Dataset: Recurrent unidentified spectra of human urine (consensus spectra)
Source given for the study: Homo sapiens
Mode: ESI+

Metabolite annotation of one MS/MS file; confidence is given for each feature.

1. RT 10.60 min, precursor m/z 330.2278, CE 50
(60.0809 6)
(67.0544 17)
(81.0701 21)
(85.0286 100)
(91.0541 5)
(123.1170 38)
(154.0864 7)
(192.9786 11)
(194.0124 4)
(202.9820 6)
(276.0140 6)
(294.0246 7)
Level 3: CAR 10:1;O | C17H31NO5 | [M+H]+.
Peaks: 60.0809 = C3H10N+; 67.0544 = C5H7+; 81.0701 = C6H9+; 85.0286 = C4H5O2+; 91.0541 = C7H7+; 123.1170 = C9H15+; 154.0864 = C8H12NO2+

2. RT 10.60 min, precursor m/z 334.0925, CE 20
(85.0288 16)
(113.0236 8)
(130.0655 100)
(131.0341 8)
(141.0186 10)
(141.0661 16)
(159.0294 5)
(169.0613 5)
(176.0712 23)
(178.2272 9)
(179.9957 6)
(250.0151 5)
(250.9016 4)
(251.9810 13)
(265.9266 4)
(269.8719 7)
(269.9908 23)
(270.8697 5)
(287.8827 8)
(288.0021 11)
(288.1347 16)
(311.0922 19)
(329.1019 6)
Composition C16H16NO7+; not identified further.
Peaks: 85.0288 = C4H5O2+; 113.0236 = C5H5O3+; 130.0655 = C9H8N+; 131.0341 = C5H7O4+; 141.0186 = C6H5O4+; 159.0294 = C6H7O5+; 176.0712 = C10H10NO2+

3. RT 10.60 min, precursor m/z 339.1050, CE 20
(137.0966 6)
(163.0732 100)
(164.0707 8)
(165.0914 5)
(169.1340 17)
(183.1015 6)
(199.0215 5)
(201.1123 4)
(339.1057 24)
C14H20NaO8+; most likely C14H20O8 as [M+Na]+. No structure assigned.
Peaks: 137.0966 = C9H13O+; 163.0732 = C8H12NaO2+; 165.0914 = C10H13O2+; 183.1015 = C10H15O3+; 199.0215 = C6H8NaO6+; 201.1123 = C10H17O4+; 339.1057 = C14H20NaO8+ (precursor)

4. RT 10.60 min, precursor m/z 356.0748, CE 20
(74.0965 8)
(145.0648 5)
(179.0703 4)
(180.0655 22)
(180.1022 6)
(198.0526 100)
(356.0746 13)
Composition C16H15NNaO7+; not identified further. Another ion of the same compound would help confirm this.
Peaks: 145.0648 = C10H9O+; 179.0703 = C10H11O3+; 180.0655 = C9H10NO3+; 198.0526 = C10H9NNaO2+; 356.0746 = C16H15NNaO7+ (precursor)

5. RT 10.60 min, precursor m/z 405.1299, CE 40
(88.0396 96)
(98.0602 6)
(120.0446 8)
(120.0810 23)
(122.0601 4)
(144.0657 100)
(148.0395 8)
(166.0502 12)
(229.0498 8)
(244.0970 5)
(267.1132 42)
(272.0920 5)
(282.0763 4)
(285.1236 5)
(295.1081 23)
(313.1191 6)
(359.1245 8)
Best formula C19H20N2O8 as [M+H]+; not identified further.
Peaks: 88.0396 = C3H6NO2+; 98.0602 = C5H8NO+; 120.0446 = C7H6NO+; 120.0810 = C8H10N+; 122.0601 = C7H8NO+; 144.0657 = C6H10NO3+; 148.0395 = C8H6NO2+; 166.0502 = C8H8NO3+; 229.0498 = C13H9O4+; 244.0970 = C14H14NO3+; 267.1132 = C16H15N2O2+; 272.0920 = C15H14NO4+; 282.0763 = C16H12NO4+; 285.1236 = C16H17N2O3+; 295.1081 = C17H15N2O3+; 313.1191 = C17H17N2O4+; 359.1245 = C18H19N2O6+

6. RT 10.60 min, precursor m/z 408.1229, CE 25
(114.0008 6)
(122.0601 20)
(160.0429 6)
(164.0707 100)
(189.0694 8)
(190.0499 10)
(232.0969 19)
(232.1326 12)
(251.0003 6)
C18H22N3O6S+; most likely C18H21N3O6S as [M+H]+. No structure assigned. Likely class: Peptidomimetics.
Ranked candidates for C18H21N3O6S [M+H]+: CC(=O)NC(C(=O)NC1C(=O)N2C1SC(C)(C)C2C(=O)O)c1ccc(O)cc1 (in silico) (9%); CC(=O)Oc1ccc(C(N)C(=O)NC2C(=O)N3C2SC(C)(C)C3C(=O)O)cc1 (5%); none of these (86%)
Peaks: 114.0008 = C4H4NOS+; 122.0601 = C7H8NO+; 160.0429 = C6H10NO2S+; 164.0707 = C9H10NO2+; 190.0499 = C10H8NO3+; 232.0969 = C13H14NO3+; 232.1326 = C14H18NO2+

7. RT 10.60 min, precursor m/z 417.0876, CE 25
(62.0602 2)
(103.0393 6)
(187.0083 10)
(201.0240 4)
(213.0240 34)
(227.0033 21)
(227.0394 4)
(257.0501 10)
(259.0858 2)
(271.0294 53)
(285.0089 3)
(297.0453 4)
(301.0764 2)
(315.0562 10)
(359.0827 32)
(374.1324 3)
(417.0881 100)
Ion C13H21O15+; neutral C13H20O15, RDBE 4; structure open.
Peaks: 103.0393 = C4H7O3+; 187.0083 = C3H7O9+; 201.0240 = C4H9O9+; 213.0240 = C5H9O9+; 227.0033 = C5H7O10+; 227.0394 = C6H11O9+; 257.0501 = C7H13O10+; 271.0294 = C7H11O11+; 285.0089 = C7H9O12+; 297.0453 = C9H13O11+; 301.0764 = C9H17O11+; 315.0562 = C9H15O12+; 359.0827 = C11H19O13+; 417.0881 = C13H21O15+ (precursor)

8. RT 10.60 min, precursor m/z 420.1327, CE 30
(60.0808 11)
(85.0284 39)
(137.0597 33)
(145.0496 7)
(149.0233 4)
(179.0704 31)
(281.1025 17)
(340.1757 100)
C17H26NO9S+; most likely C17H25NO9S as [M+H]+. No structure assigned. Likely class: Fatty Acyls.
Peaks: 60.0808 = C3H10N+; 85.0284 = C4H5O2+; 137.0597 = C8H9O2+; 145.0496 = C6H9O4+; 149.0233 = C8H5O3+; 179.0704 = C10H11O3+; 281.1025 = C14H17O6+; 340.1757 = C17H26NO6+

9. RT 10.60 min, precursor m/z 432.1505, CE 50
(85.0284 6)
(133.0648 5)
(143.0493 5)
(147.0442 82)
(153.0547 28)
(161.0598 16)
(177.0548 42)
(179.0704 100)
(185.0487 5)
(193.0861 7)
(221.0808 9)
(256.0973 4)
C18H26NO11+; most likely C18H22O11 as [M+NH4]+. No structure assigned. Likely class: Organooxygen compounds.
Peaks: 85.0284 = C4H5O2+; 133.0648 = C9H9O+; 143.0493 = C10H7O+; 147.0442 = C9H7O2+; 153.0547 = C8H9O3+; 161.0598 = C10H9O2+; 177.0548 = C10H9O3+; 179.0704 = C10H11O3+; 193.0861 = C11H13O3+; 221.0808 = C12H13O4+; 256.0973 = C15H14NO3+

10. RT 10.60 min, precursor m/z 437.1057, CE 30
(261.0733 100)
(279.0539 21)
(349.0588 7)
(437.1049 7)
C18H22NaO11+; most likely C18H22O11 as [M+Na]+. No structure assigned. Likely class: Organooxygen compounds.
Peaks: 261.0733 = C12H14NaO5+; 437.1049 = C18H22NaO11+ (precursor)

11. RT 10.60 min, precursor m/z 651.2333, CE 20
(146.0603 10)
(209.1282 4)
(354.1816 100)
Formula C23H37F3N4O14 ([M+H]+), rings plus double bonds: 6. No structure assigned.
Peaks: 146.0603 = C9H8NO+; 209.1282 = C11H17N2O2+; 354.1816 = C20H24N3O3+

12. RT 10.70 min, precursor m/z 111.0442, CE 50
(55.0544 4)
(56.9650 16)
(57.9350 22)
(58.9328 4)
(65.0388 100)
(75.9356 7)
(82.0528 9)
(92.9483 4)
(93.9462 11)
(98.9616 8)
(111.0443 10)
C6H7O2+; most likely C6H6O2 as [M+H]+. No structure assigned. Likely class: Phenols.
Ranked candidates for C6H6O2 [M+H]+: Resorcinol, Oc1cccc(O)c1 (13%); 2-methylpyrylium-3-ol, Cc1[o+]cccc1[O-] (5%); 2-oxabicyclo[2.2.1]hept-5-en-3-one, O=C1OC2C=CC1C2 (4%); Catechol, Oc1ccccc1O (3%); none of these (75%)
Peaks: 55.0544 = C4H7+; 65.0388 = C5H5+; 111.0443 = C6H7O2+ (precursor)
